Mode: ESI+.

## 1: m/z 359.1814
(359.1800 100) (C16H27N2O7+ (precursor))
(271.1277 16) (C12H19N2O5+)
(227.1380 12) (C11H19N2O3+)
(300.1666 8) (C14H24N2O5+•)
(344.1565 7) (C15H24N2O7+•)
(186.0992 3)
(138.0543 3) (C7H8NO2+)
(72.0803 3) (C4H10N+)
(144.0648 3) (C6H10NO3+)
(161.0912 2) (C6H13N2O3+)
(130.0858 2) (C6H12NO2+)
(341.1343 2)
(171.1486 2) (C9H19N2O+)
(86.0960 2) (C5H12N+)
Assignment: C16H27N2O7+; most likely C16H26N2O7 as [M+H]+. No structure assigned. Retention time: 2.0 min.

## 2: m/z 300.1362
(300.1360 100) (C15H23ClNO3+ (precursor))
(282.1254 22) (C15H21ClNO2+)
(264.1592 6) (C15H22NO3+)
(226.1434 5) (C12H20NO3+)
(246.1487 4) (C15H20NO2+)
(124.0390 2) (C6H6NO2+)
(126.0547 2) (C6H8NO2+)
(228.1380 2) (C15H18NO+)
(110.0598 2) (C6H8NO+)
(182.0809 2) (C9H12NO3+)
(166.0860 1) (C9H12NO2+)
(70.0648 1) (C4H8N+)
(240.1593 1) (C13H22NO3+)
(179.1176 1)
Assignment: Composition C15H23ClNO3+; not identified further. Retention time: 2.0 min.

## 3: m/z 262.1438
(262.1430 100) (C15H20NO3+ (precursor))
(244.1324 6) (C15H18NO2+)
(216.1013 5) (C13H14NO2+)
(130.0858 3) (C6H12NO2+)
(218.1170 3) (C13H16NO2+)
(244.0961 3)
(126.0545 3) (C6H8NO2+)
(84.0440 2) (C4H6NO+)
(202.1220 2) (C13H16NO+)
(98.0596 2) (C5H8NO+)
(99.0436 2) (C5H7O2+)
(216.1376 2) (C14H18NO+)
(202.0856 2) (C12H12NO2+)
(111.0436 2) (C6H7O2+)
Assignment: Composition C15H20NO3+; not identified further. Retention time: 2.0 min.

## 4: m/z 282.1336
(282.1334 100) (C14H20NO5+ (precursor))
(236.1280 28) (C13H18NO3+)
(246.1316 15)
(178.0862 15) (C10H12NO2+)
(224.0916 14) (C11H14NO4+)
(74.0235 12) (C2H4NO2+)
(194.1175 12) (C11H16NO2+)
(151.0754 11) (C9H11O2+)
(149.0960 9) (C10H13O+)
(264.1421 9)
(240.1228 8) (C12H18NO4+)
(222.1123 5) (C12H16NO3+)
(134.0964 5) (C9H12N+)
(264.1230 5) (C14H18NO4+)
Assignment: C14H20NO5+; most likely C14H19NO5 as [M+H]+. No structure assigned. Likely class: Carboxylic acids and derivatives. Retention time: 2.0 min.
Candidates for C14H19NO5 [M+H]+, with the chance of each: CC(=O)C=CC=C(C)C1CNC(C(=O)O)C1CC(=O)O (in silico) (0.22) | none of these (0.78)

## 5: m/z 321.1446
(321.1436 100) (C16H21N2O5+ (precursor))
(303.1328 18) (C16H19N2O4+)
(303.0964 7)
(275.1017 6) (C14H15N2O4+)
(229.0964 5) (C13H13N2O2+)
(275.1381 4) (C15H19N2O3+)
(176.1062 3) (C11H14NO+)
(177.1138 3) (C11H15NO+•)
(277.1175 3) (C14H17N2O4+)
(277.1538 3) (C15H21N2O3+)
(289.1173 3) (C15H17N2O4+)
(122.0594 3) (C7H8NO+)
(261.1226 3) (C14H17N2O3+)
(259.1431 2) (C15H19N2O2+)
Assignment: Composition C16H21N2O5+; not identified further. Retention time: 2.0 min.

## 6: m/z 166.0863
(166.0860 100) (C9H12NO2+ (precursor))
(151.0625 23) (C8H9NO2+•)
(120.0441 20) (C7H6NO+)
(122.0598 18) (C7H8NO+)
(123.0676 17) (C7H9NO+•)
(134.0598 9) (C8H8NO+)
(138.0911 7) (C8H12NO+)
(108.0441 7) (C6H6NO+)
(148.1118 7)
(124.0754 6) (C7H10NO+)
(120.0805 6) (C8H10N+)
(106.0649 5) (C7H8N+)
(148.0754 4) (C9H10NO+)
(93.0571 4) (C6H7N+•)
Assignment: Composition C9H12NO2+; not identified further. Retention time: 2.0 min.

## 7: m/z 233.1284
(233.1281 100) (C13H17N2O2+ (precursor))
(187.1227 19) (C12H15N2+)
(86.0961 14) (C5H12N+)
(189.1383 7) (C12H17N2+)
(215.1177 5) (C13H15N2O+)
(72.0441 4) (C3H6NO+)
(85.0281 3) (C4H5O2+)
(205.1333 3) (C12H17N2O+)
(215.0814 3)
(74.0597 3) (C3H8NO+)
(173.0958 2) (C12H13O+)
(120.0652 2)
(145.1007 2) (C11H13+)
(191.1176 2) (C11H15N2O+)
Assignment: Composition C13H17N2O2+; not identified further. Retention time: 2.0 min.

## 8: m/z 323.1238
(323.1237 100) (C15H19N2O6+ (precursor))
(305.1129 21) (C15H17N2O5+)
(261.1232 12) (C14H17N2O3+)
(305.1494 6)
(287.1025 6) (C15H15N2O4+)
(71.0489 5) (C4H7O+)
(277.1183 5) (C14H17N2O4+)
(161.1071 4) (C10H13N2+)
(243.1125 3) (C14H15N2O2+)
(233.1282 3) (C13H17N2O2+)
(263.1027 3) (C13H15N2O4+)
(145.0857 3) (C7H13O3+)
(217.1333 3) (C13H17N2O+)
(279.1337 2) (C14H19N2O4+)
Assignment: Composition C15H19N2O6+; not identified further. Retention time: 2.0 min.

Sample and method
Mass spectrometer: Orbitrap Fusion Lumos
Preparation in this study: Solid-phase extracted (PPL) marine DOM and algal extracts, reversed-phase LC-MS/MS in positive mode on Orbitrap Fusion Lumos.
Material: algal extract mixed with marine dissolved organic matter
Method: positive mode, MS2, Orbitrap Fusion Lumos
Dataset: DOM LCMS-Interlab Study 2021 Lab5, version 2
